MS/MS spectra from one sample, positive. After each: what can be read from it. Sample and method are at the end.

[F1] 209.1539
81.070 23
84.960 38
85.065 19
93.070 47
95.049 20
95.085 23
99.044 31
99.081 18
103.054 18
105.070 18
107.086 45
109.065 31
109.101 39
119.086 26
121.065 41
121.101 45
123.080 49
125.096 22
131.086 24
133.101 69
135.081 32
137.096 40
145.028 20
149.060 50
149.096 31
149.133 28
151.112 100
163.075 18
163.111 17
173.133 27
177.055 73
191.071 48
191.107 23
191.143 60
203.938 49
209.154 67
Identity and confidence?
The ion is C13H21O2+. Estimated probability 1.00. RT = 1.0 min.
Assigned peaks: m/z 81.070 C6H9+; m/z 85.065 C5H9O+; m/z 93.070 C7H9+; m/z 95.049 C6H7O+; m/z 95.085 C7H11+; m/z 99.044 C5H7O2+; m/z 99.081 C6H11O+; m/z 103.054 C8H7+; m/z 105.070 C8H9+; m/z 107.086 C8H11+; m/z 109.065 C7H9O+; m/z 109.101 C8H13+; m/z 119.086 C9H11+ (C4H10O2 lost); m/z 121.065 C8H9O+ (C5H12O lost); m/z 121.101 C9H13+ (C4H8O2 lost); m/z 123.080 C8H11O+ (C5H10O lost); m/z 125.096 C8H13O+ (C5H8O lost); m/z 131.086 C10H11+ (C3H10O2 lost); m/z 133.101 C10H13+ (C3H8O2 lost); m/z 135.081 C9H11O+ (C4H10O lost); m/z 137.096 C9H13O+ (C4H8O lost); m/z 149.096 C10H13O+ (C3H8O lost); m/z 149.133 C11H17+ (C2H4O2 lost); m/z 151.112 C10H15O+ (C3H6O lost); m/z 163.111 C11H15O+ (C2H6O lost); m/z 173.133 C13H17+ (2 H2O lost); m/z 191.143 C13H19O+ (H2O lost); m/z 209.154 precursor

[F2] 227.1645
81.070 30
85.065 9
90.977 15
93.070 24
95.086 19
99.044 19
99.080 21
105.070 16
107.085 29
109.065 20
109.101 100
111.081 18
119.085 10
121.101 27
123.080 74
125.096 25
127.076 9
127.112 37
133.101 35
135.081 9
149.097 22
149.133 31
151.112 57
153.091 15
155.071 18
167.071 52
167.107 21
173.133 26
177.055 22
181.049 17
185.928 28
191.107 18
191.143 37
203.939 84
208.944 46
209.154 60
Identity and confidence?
C13H23O3+; most likely C13H22O3 as [M+H]+. No structure assigned. Estimated probability 0.92. RT = 2.0 min.
Assigned peaks: m/z 81.070 C6H9+; m/z 85.065 C5H9O+; m/z 93.070 C7H9+; m/z 95.086 C7H11+; m/z 99.044 C5H7O2+; m/z 99.080 C6H11O+; m/z 105.070 C8H9+; m/z 107.085 C8H11+; m/z 109.065 C7H9O+; m/z 109.101 C8H13+; m/z 111.081 C7H11O+; m/z 119.085 C9H11+; m/z 121.101 C9H13+; m/z 123.080 C8H11O+; m/z 125.096 C8H13O+; m/z 127.076 C7H11O2+; m/z 127.112 C8H15O+; m/z 133.101 C10H13+ (C3H10O3 lost); m/z 149.097 C10H13O+ (C3H10O2 lost); m/z 149.133 C11H17+ (C2H6O3 lost); m/z 151.112 C10H15O+ (C3H8O2 lost); m/z 153.091 C9H13O2+ (C4H10O lost); m/z 155.071 C8H11O3+ (C5H12 lost); m/z 167.107 C10H15O2+ (C3H8O lost); m/z 173.133 C13H17+ (3 H2O lost); m/z 191.143 C13H19O+ (2 H2O lost); m/z 209.154 C13H21O2+ (H2O lost)

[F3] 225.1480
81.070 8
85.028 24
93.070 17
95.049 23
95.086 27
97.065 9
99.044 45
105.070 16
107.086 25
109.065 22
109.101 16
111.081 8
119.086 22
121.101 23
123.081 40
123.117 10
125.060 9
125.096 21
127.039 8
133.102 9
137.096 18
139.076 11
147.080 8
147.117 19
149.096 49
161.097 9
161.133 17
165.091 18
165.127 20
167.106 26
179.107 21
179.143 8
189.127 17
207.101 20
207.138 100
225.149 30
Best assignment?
C13H21O3+; most likely C13H20O3 as [M+H]+. No structure assigned. Estimated probability 0.89. RT = 1.8 min.
Assigned peaks: m/z 81.070 C6H9+; m/z 85.028 C4H5O2+; m/z 93.070 C7H9+; m/z 95.049 C6H7O+; m/z 95.086 C7H11+; m/z 97.065 C6H9O+; m/z 99.044 C5H7O2+; m/z 105.070 C8H9+; m/z 107.086 C8H11+; m/z 109.065 C7H9O+; m/z 109.101 C8H13+; m/z 111.081 C7H11O+; m/z 119.086 C9H11+; m/z 121.101 C9H13+; m/z 123.081 C8H11O+; m/z 123.117 C9H15+; m/z 125.060 C7H9O2+; m/z 125.096 C8H13O+; m/z 127.039 C6H7O3+ (C7H14 lost); m/z 133.102 C10H13+ (C3H8O3 lost); m/z 137.096 C9H13O+ (C4H8O2 lost); m/z 139.076 C8H11O2+ (C5H10O lost); m/z 147.080 C10H11O+ (C3H10O2 lost); m/z 147.117 C11H15+ (C2H6O3 lost); m/z 149.096 C10H13O+ (C3H8O2 lost); m/z 161.097 C11H13O+ (C2H8O2 lost); m/z 161.133 C12H17+ (CH2O2 + H2O lost); m/z 165.091 C10H13O2+ (C3H8O lost); m/z 165.127 C11H17O+ (C2H4O2 lost); m/z 167.106 C10H15O2+ (C3H6O lost); m/z 179.107 C11H15O2+ (C2H6O lost); m/z 179.143 C12H19O+ (CH2O2 lost); m/z 189.127 C13H17O+ (2 H2O lost); m/z 207.138 C13H19O2+ (H2O lost); m/z 225.149 precursor

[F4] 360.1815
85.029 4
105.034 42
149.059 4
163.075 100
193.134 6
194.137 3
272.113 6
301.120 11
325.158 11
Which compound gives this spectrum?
The ion is C20H26NO5+. Estimated probability 0.90. RT = 1.0 min.
Assigned peaks: m/z 85.029 C4H5O2+; m/z 105.034 C7H5O+; m/z 149.059 C9H9O2+; m/z 163.075 C10H11O2+

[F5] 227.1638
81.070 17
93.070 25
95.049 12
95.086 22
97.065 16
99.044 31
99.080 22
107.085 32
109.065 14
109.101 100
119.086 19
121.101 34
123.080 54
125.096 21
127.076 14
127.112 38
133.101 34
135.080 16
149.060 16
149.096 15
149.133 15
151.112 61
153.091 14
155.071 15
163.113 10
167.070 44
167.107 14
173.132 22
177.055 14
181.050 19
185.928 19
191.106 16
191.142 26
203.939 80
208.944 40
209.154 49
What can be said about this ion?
C13H23O3+; most likely C13H22O3 as [M+H]+. No structure assigned. Estimated probability 0.93. RT = 2.2 min.
Assigned peaks: m/z 81.070 C6H9+; m/z 93.070 C7H9+; m/z 95.049 C6H7O+; m/z 95.086 C7H11+; m/z 97.065 C6H9O+; m/z 99.044 C5H7O2+; m/z 99.080 C6H11O+; m/z 107.085 C8H11+; m/z 109.065 C7H9O+; m/z 109.101 C8H13+; m/z 119.086 C9H11+; m/z 121.101 C9H13+; m/z 123.080 C8H11O+; m/z 125.096 C8H13O+; m/z 127.076 C7H11O2+; m/z 127.112 C8H15O+; m/z 133.101 C10H13+ (C3H10O3 lost); m/z 149.096 C10H13O+ (C3H10O2 lost); m/z 149.133 C11H17+ (C2H6O3 lost); m/z 151.112 C10H15O+ (C3H8O2 lost); m/z 153.091 C9H13O2+ (C4H10O lost); m/z 155.071 C8H11O3+ (C5H12 lost); m/z 163.113 C11H15O+ (C2H8O2 lost); m/z 167.107 C10H15O2+ (C3H8O lost); m/z 173.132 C13H17+ (3 H2O lost); m/z 191.142 C13H19O+ (2 H2O lost); m/z 209.154 C13H21O2+ (H2O lost)

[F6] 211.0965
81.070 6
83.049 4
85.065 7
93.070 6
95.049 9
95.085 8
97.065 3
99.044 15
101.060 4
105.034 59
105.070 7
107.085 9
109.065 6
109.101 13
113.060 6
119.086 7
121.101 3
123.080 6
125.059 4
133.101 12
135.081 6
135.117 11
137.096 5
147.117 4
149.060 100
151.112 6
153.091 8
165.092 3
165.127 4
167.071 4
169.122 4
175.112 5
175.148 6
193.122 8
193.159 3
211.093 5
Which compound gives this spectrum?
The ion is C11H15O4+. Class: Benzene and substituted derivatives. Estimated probability 1.00. RT = 1.6 min.
Assigned peaks: m/z 81.070 C6H9+; m/z 85.065 C5H9O+; m/z 93.070 C7H9+; m/z 95.049 C6H7O+; m/z 95.085 C7H11+; m/z 99.044 C5H7O2+; m/z 101.060 C5H9O2+; m/z 105.034 C7H5O+; m/z 105.070 C8H9+; m/z 107.085 C8H11+; m/z 109.065 C7H9O+; m/z 109.101 C8H13+; m/z 113.060 C6H9O2+ (C5H6O2 lost); m/z 119.086 C9H11+ (C2H4O4 lost); m/z 123.080 C8H11O+ (C3H4O3 lost); m/z 125.059 C7H9O2+ (C4H6O2 lost); m/z 133.101 C10H13+ (CH2O4 lost); m/z 135.081 C9H11O+ (C2H4O3 lost); m/z 137.096 C9H13O+ (C2H2O3 lost); m/z 149.060 C9H9O2+ (C2H6O2 lost); m/z 153.091 C9H13O2+ (C2H2O2 lost); m/z 167.071 C9H11O3+ (C2H4O lost)

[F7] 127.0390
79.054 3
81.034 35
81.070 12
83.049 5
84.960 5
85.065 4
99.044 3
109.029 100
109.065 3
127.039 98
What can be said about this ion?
The ion is C6H7O3+. Estimated probability 1.00. RT = 2.2 min.
Assigned peaks: m/z 81.034 C5H5O+ (CH2O2 lost); m/z 83.049 C5H7O+ (CO2 lost); m/z 109.029 C6H5O2+ (H2O lost); m/z 127.039 precursor

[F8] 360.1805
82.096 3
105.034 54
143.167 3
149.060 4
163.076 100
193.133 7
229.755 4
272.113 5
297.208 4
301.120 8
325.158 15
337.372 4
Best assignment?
The ion is C20H26NO5+. Estimated probability 0.95. RT = 1.5 min.
Assigned peaks: m/z 105.034 C7H5O+; m/z 163.076 C10H11O2+

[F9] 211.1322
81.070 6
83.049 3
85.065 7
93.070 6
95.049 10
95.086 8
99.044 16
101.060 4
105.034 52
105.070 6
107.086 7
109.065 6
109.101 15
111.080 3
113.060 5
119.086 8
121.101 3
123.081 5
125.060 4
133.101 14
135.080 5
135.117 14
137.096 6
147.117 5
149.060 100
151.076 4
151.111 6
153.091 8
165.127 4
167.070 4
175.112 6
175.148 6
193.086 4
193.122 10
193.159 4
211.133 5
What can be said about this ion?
The ion is C12H19O3+. Estimated probability 0.92. RT = 2.4 min.
Assigned peaks: m/z 81.070 C6H9+; m/z 85.065 C5H9O+; m/z 93.070 C7H9+; m/z 95.049 C6H7O+; m/z 95.086 C7H11+; m/z 99.044 C5H7O2+; m/z 105.034 C7H5O+; m/z 105.070 C8H9+; m/z 107.086 C8H11+; m/z 109.065 C7H9O+; m/z 109.101 C8H13+; m/z 113.060 C6H9O2+ (C6H10O lost); m/z 119.086 C9H11+ (C3H8O3 lost); m/z 123.081 C8H11O+ (C4H8O2 lost); m/z 133.101 C10H13+ (C2H6O3 lost); m/z 135.080 C9H11O+ (C3H8O2 lost); m/z 135.117 C10H15+ (C2H4O3 lost); m/z 137.096 C9H13O+ (C3H6O2 lost); m/z 147.117 C11H15+ (CH2O2 + H2O lost); m/z 149.060 C9H9O2+ (C3H10O lost); m/z 151.076 C9H11O2+ (C3H8O lost); m/z 151.111 C10H15O+ (C2H4O2 lost); m/z 153.091 C9H13O2+ (C3H6O lost); m/z 165.127 C11H17O+ (CH2O2 lost); m/z 167.070 C9H11O3+ (C3H8 lost); m/z 175.112 C12H15O+ (2 H2O lost); m/z 193.122 C12H17O2+ (H2O lost); m/z 211.133 precursor

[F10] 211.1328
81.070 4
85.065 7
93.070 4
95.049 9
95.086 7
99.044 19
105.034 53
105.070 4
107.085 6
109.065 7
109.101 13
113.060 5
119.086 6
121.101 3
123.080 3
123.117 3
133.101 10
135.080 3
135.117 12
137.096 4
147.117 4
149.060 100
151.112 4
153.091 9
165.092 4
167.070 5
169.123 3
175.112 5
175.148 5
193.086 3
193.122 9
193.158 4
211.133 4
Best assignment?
The ion is C12H19O3+. Estimated probability 1.00. RT = 1.9 min.
Assigned peaks: m/z 85.065 C5H9O+; m/z 93.070 C7H9+; m/z 95.049 C6H7O+; m/z 95.086 C7H11+; m/z 99.044 C5H7O2+; m/z 105.034 C7H5O+; m/z 105.070 C8H9+; m/z 107.085 C8H11+; m/z 109.065 C7H9O+; m/z 109.101 C8H13+; m/z 113.060 C6H9O2+ (C6H10O lost); m/z 119.086 C9H11+ (C3H8O3 lost); m/z 133.101 C10H13+ (C2H6O3 lost); m/z 135.117 C10H15+ (C2H4O3 lost); m/z 149.060 C9H9O2+ (C3H10O lost); m/z 151.112 C10H15O+ (C2H4O2 lost); m/z 153.091 C9H13O2+ (C3H6O lost); m/z 167.070 C9H11O3+ (C3H8 lost); m/z 175.112 C12H15O+ (2 H2O lost); m/z 193.122 C12H17O2+ (H2O lost); m/z 211.133 precursor

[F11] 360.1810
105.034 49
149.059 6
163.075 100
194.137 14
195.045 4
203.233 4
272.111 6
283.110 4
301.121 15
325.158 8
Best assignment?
The ion is C20H26NO5+. Estimated probability 0.95. RT = 1.6 min.
Assigned peaks: m/z 105.034 C7H5O+; m/z 149.059 C9H9O2+; m/z 163.075 C10H11O2+

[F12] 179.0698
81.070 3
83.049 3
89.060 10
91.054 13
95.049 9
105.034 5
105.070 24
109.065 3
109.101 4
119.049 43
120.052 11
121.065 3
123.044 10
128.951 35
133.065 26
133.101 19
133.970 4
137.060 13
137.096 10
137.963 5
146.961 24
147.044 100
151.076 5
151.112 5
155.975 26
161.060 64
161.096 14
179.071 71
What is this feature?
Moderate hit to Coniferyl aldehyde, C(C=O)=Cc1ccc(O)c(OC)c1; C10H10O3 as [M+H]+. The formula is firmer than the structure. (Benzenoids > Phenols). RT = 1.1 min.
Assigned peaks: m/z 91.054 C7H7+ (C3H4O3 lost); m/z 95.049 C6H7O+ (C4H4O2 lost); m/z 105.070 C8H9+ (C2H2O3 lost); m/z 109.065 C7H9O+ (C3H2O2 lost); m/z 119.049 C8H7O+ (C2H4O2 lost); m/z 121.065 C8H9O+ (C2H2O2 lost); m/z 123.044 C7H7O2+ (C3H4O lost); m/z 133.065 C9H9O+ (CH2O2 lost); m/z 137.060 C8H9O2+ (C2H2O lost); m/z 147.044 C9H7O2+ (CH4O lost); m/z 151.076 C9H11O2+ (CO lost); m/z 161.060 C10H9O2+ (H2O lost); m/z 179.071 precursor

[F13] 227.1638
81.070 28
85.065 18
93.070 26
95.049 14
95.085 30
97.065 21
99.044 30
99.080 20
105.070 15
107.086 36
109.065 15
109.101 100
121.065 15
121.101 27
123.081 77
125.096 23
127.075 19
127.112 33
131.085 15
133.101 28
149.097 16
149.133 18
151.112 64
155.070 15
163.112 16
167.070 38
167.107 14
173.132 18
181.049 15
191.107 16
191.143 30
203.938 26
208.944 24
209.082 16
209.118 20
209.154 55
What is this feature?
The ion is C13H23O3+. Estimated probability 1.00. RT = 1.3 min.
Assigned peaks: m/z 81.070 C6H9+; m/z 85.065 C5H9O+; m/z 93.070 C7H9+; m/z 95.049 C6H7O+; m/z 95.085 C7H11+; m/z 97.065 C6H9O+; m/z 99.044 C5H7O2+; m/z 99.080 C6H11O+; m/z 105.070 C8H9+; m/z 107.086 C8H11+; m/z 109.065 C7H9O+; m/z 109.101 C8H13+; m/z 121.065 C8H9O+; m/z 121.101 C9H13+; m/z 123.081 C8H11O+; m/z 125.096 C8H13O+; m/z 127.075 C7H11O2+; m/z 127.112 C8H15O+; m/z 131.085 C10H11+ (C3H12O3 lost); m/z 133.101 C10H13+ (C3H10O3 lost); m/z 149.097 C10H13O+ (C3H10O2 lost); m/z 149.133 C11H17+ (C2H6O3 lost); m/z 151.112 C10H15O+ (C3H8O2 lost); m/z 155.070 C8H11O3+ (C5H12 lost); m/z 163.112 C11H15O+ (C2H8O2 lost); m/z 167.107 C10H15O2+ (C3H8O lost); m/z 173.132 C13H17+ (3 H2O lost); m/z 191.143 C13H19O+ (2 H2O lost); m/z 209.154 C13H21O2+ (H2O lost)

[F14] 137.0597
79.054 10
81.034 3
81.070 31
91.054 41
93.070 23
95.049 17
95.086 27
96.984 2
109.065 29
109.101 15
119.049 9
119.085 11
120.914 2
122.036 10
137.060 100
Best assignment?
The ion is C8H9O2+. Estimated probability 1.00. RT = 2.3 min.
Assigned peaks: m/z 79.054 C6H7+ (C2H2O2 lost); m/z 81.034 C5H5O+ (C3H4O lost); m/z 81.070 C6H9+ (C2O2 lost); m/z 91.054 C7H7+ (CH2O2 lost); m/z 93.070 C7H9+ (CO2 lost); m/z 95.049 C6H7O+ (C2H2O lost); m/z 109.065 C7H9O+ (CO lost); m/z 119.049 C8H7O+ (H2O lost); m/z 137.060 precursor

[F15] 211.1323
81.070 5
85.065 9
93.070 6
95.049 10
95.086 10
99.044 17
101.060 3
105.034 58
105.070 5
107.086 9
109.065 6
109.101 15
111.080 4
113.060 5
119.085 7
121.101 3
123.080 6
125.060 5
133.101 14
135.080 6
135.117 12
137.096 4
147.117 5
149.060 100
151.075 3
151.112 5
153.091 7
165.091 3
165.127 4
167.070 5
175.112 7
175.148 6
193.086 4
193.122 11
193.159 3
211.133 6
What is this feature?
The ion is C12H19O3+. Estimated probability 0.92. RT = 1.3 min.
Assigned peaks: m/z 81.070 C6H9+; m/z 85.065 C5H9O+; m/z 93.070 C7H9+; m/z 95.049 C6H7O+; m/z 95.086 C7H11+; m/z 99.044 C5H7O2+; m/z 105.034 C7H5O+; m/z 105.070 C8H9+; m/z 107.086 C8H11+; m/z 109.065 C7H9O+; m/z 109.101 C8H13+; m/z 113.060 C6H9O2+ (C6H10O lost); m/z 119.085 C9H11+ (C3H8O3 lost); m/z 123.080 C8H11O+ (C4H8O2 lost); m/z 125.060 C7H9O2+ (C5H10O lost); m/z 133.101 C10H13+ (C2H6O3 lost); m/z 135.080 C9H11O+ (C3H8O2 lost); m/z 135.117 C10H15+ (C2H4O3 lost); m/z 147.117 C11H15+ (CH2O2 + H2O lost); m/z 149.060 C9H9O2+ (C3H10O lost); m/z 151.112 C10H15O+ (C2H4O2 lost); m/z 153.091 C9H13O2+ (C3H6O lost); m/z 167.070 C9H11O3+ (C3H8 lost); m/z 175.112 C12H15O+ (2 H2O lost); m/z 193.122 C12H17O2+ (H2O lost); m/z 211.133 precursor

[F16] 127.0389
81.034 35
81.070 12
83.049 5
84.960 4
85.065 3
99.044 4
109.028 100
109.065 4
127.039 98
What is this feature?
The ion is C6H7O3+. Estimated probability 1.00. RT = 2.3 min.
Assigned peaks: m/z 81.034 C5H5O+ (CH2O2 lost); m/z 83.049 C5H7O+ (CO2 lost); m/z 109.028 C6H5O2+ (H2O lost); m/z 127.039 precursor

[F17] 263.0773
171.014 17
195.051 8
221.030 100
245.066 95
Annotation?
Level 4: C10H15O8+. RT = 1.4 min.
Assigned peaks: m/z 171.014 C3H7O8+ (C7H8 lost); m/z 195.051 C6H11O7+ (C4H4O lost); m/z 221.030 C7H9O8+ (C3H6 lost); m/z 245.066 C10H13O7+ (H2O lost)

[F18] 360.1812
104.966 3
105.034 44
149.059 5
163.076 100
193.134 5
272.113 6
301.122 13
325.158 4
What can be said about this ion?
The ion is C20H26NO5+. Estimated probability 0.96. RT = 1.1 min.
Assigned peaks: m/z 105.034 C7H5O+; m/z 149.059 C9H9O2+; m/z 163.076 C10H11O2+

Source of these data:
Run details: blank injection
